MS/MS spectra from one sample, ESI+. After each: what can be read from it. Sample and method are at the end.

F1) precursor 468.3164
strong (>30%): 184.0759 [C12H10NO+]
medium (5-30%): 104.1082 [C5H14NO+] 125.0013 [C2H6O4P+] 185.0794 285.2473 468.3162
weak (<5%): 86.0980 [C5H12N+] 258.1144 450.3055
ID: Ion formula C22H47NO7P+; adduct and structure open. Class: Glycerophospholipids. Retention 385 s.

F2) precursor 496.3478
strong (>30%): 184.0759 [C12H10NO+]
medium (5-30%): 104.1084 [C5H14NO+] 125.0014 [C2H6O4P+] 185.0794 496.3477
weak (<5%): 86.0980 258.1144 313.2788 478.3379
ID: Ion formula C24H51NO7P+; adduct and structure open. Class: Glycerophospholipids. Retention 421 s.

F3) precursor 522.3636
strong (>30%): 184.0760 [C12H10NO+]
medium (5-30%): 104.1084 [C5H14NO+] 125.0015 [C2H6O4P+] 185.0797 522.3638
weak (<5%): 86.0981 258.1136 339.2944 504.3533
ID: Ion formula C26H53NO7P+; adduct and structure open. Retention 431 s.

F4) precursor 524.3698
strong (>30%): 184.0757 341.3106
medium (5-30%): 86.0613 [C4H8NO+] 89.0608 121.0677 133.0847 147.0765 177.1138 185.0798 227.1997 [C14H27O2+] 247.2060 [C17H27O+] 342.3194 [C24H40N+] 395.2792
weak (<5%): 125.0039
ID: Ion formula C26H55NO7P+; adduct and structure open. Class: Glycerophospholipids. Retention 450 s.

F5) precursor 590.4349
strong (>30%): 89.0607 121.0660 [C8H9O+] 133.0877 247.2092 291.2346 [C19H31O2+] 573.4086
medium (5-30%): 147.0821 [C10H11O+] 165.0934 177.1146 209.1205 248.2122 292.2409 447.2696 590.4318 [precursor]
ID: Ion formula C31H60NO9+; adduct and structure open. Class: Benzene and substituted derivatives. Retention 456 s.

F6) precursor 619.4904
strong (>30%): 184.0750 540.0115
medium (5-30%): 185.0786 393.9744 455.9893 475.9998 477.9954 558.0229
weak (<5%): 125.0010 [C2H6O4P+] 331.9572 351.9609 413.9827 415.9760 541.0129
ID: Likely formula C33H67N2O6P ([M+H]+, ion C33H68N2O6P+). Class: Sphingolipids. Retention 498 s.

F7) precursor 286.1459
strong (>30%): 135.0444 [C8H7O2+] 201.0557 [C12H9O3+ (C5H11N lost)]
medium (5-30%): 115.0544 [C9H7+] 143.0491 [C10H7O+] 151.1016 159.0473 171.0457 [C11H7O2+] 173.0596 [C11H9O2+] 202.0547 210.8858 230.8946 251.9131 286.1474 [precursor]
weak (<5%): 228.8897
ID: Ion formula C17H20NO3+; adduct and structure open. Class: Benzodioxoles. Retention 600 s.

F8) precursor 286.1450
strong (>30%): 135.0446 [C8H7O2+] 201.0555 [C12H9O3+ (C5H11N lost)]
medium (5-30%): 115.0552 [C9H7+] 143.0503 [C10H7O+] 171.0458 [C11H7O2+] 172.0478 173.0595 [C11H9O2+] 202.0580 210.8848 228.8950 230.8884 233.8984 238.8813 286.1446 [precursor]
ID: Ion formula C17H20NO3+; adduct and structure open. Class: Benzodioxoles. Retention 633 s.

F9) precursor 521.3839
strong (>30%): 521.3846 [precursor]
medium (5-30%): 127.1127 [C8H15O+] 155.1435 [C10H19O+] 327.2542 328.2600 349.2381 [C19H34NaO4+] 355.2867 377.2657 [C21H38NaO4+] 383.3155 384.3190 405.3004 [C23H42NaO4+]
weak (<5%): 95.0869 [C7H11+] 299.2262 356.2867
ID: Likely formula C29H54O6 ([M+Na]+, ion C29H54NaO6+). Class: Glycerolipids. Retention 644 s.

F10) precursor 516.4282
strong (>30%): 155.1438 [C10H19O+] 271.1919 [C15H27O4+] 299.2225 [C17H31O4+] 327.2546 [C19H35O4+] 411.3509
medium (5-30%): 109.1015 [C8H13+] 127.1119 [C8H15O+] 183.1753 [C12H23O+] 300.2255 328.2568 349.2371 355.2853 [C21H39O4+] 412.3546 433.3289
ID: Ion formula C29H58NO6+; adduct and structure open. Class: Glycerolipids. Retention 648 s.

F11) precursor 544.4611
strong (>30%): 271.1929 [C15H27O4+] 299.2241 [C17H31O4+] 355.2889 [C21H39O4+] 383.3174 [C23H43O4+] 439.3808 [C27H51O4+]
medium (5-30%): 127.1115 [C8H15O+] 155.1438 [C10H19O+] 300.2253 321.2082 327.2517 [C19H35O4+] 356.2898 384.3202 440.3839 461.3640
ID: Likely formula C31H58O6 ([M+NH4]+, ion C31H62NO6+). Retention 676 s.

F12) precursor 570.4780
strong (>30%): 127.1128 [C8H15O+] 271.1924 [C15H27O4+] 299.2229 [C17H31O4+] 409.3362 [C25H45O4+] 465.4006
medium (5-30%): 135.1180 [C10H15+] 155.1423 [C10H19O+] 265.2535 [C18H33O+] 272.1953 293.1722 [C17H25O4+] 297.2113 381.3000 [C23H41O4+] 410.3357 466.4013
ID: Ion formula C33H64NO6+; adduct and structure open. Class: Glycerolipids. Retention 679 s.

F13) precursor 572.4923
strong (>30%): 299.2229 [C17H31O4+] 327.2565 [C19H35O4+] 383.3168 [C23H43O4+] 411.3517 [C25H47O4+] 439.3796 [C27H51O4+]
medium (5-30%): 71.0872 [C5H11+] 99.0815 [C6H11O+] 127.1123 [C8H15O+] 155.1418 [C10H19O+] 211.2088 239.2433 384.3308 440.3882 [C30H50NO+] 461.3637
ID: Ion formula C33H66NO6+; adduct and structure open. Retention 703 s.

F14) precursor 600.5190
strong (>30%): 299.2234 [C17H31O4+] 409.3344 493.4316
medium (5-30%): 109.1024 [C8H13+] 155.1432 [C10H19O+] 265.2581 300.2242 321.2074 [C19H29O4+] 322.2152 327.2552 [C19H35O4+] 410.3351 431.3152 494.4333 515.4166
ID: Likely formula C35H66O6 ([M+NH4]+, ion C35H70NO6+). Class: Glycerolipids. Retention 709 s.

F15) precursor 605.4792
strong (>30%): 605.4810 [precursor]
medium (5-30%): 155.1449 [C10H19O+] 355.2891 [C21H39O4+] 383.3191 [C23H43O4+] 405.2986 [C23H42NaO4+] 411.3497 412.3564 433.3344 [C25H46NaO4+] 439.3835 [C27H51O4+] 461.3623 [C27H50NaO4+]
weak (<5%): 127.1145 384.3196 406.3079 434.3364
ID: Tentative composition C35H66NaO6+. Retention 736 s.

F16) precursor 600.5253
strong (>30%): 327.2580 355.2868 [C21H39O4+] 383.3211 411.3461 [C25H47O4+] 412.3556 439.3808 [C27H51O4+]
medium (5-30%): 127.1133 [C8H15O+] 155.1437 [C10H19O+] 384.3179 405.2979 433.3347 440.3836 467.4167 597.3231
ID: Ion formula C35H70NO6+; adduct and structure open. Class: Glycerolipids. Retention 738 s.

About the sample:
Source given for the study: food metagenome
Instrument: maXis
Extract: ethanol-water (9:1)
Food category: food_source_complex
Material: Infant_formula_NFS
Setting: liquid
Method: C18 reverse phase UHPLC, ESI positive, Bruker maXis impact HD
Project: GFOP - Food - Beverage - Data set 1
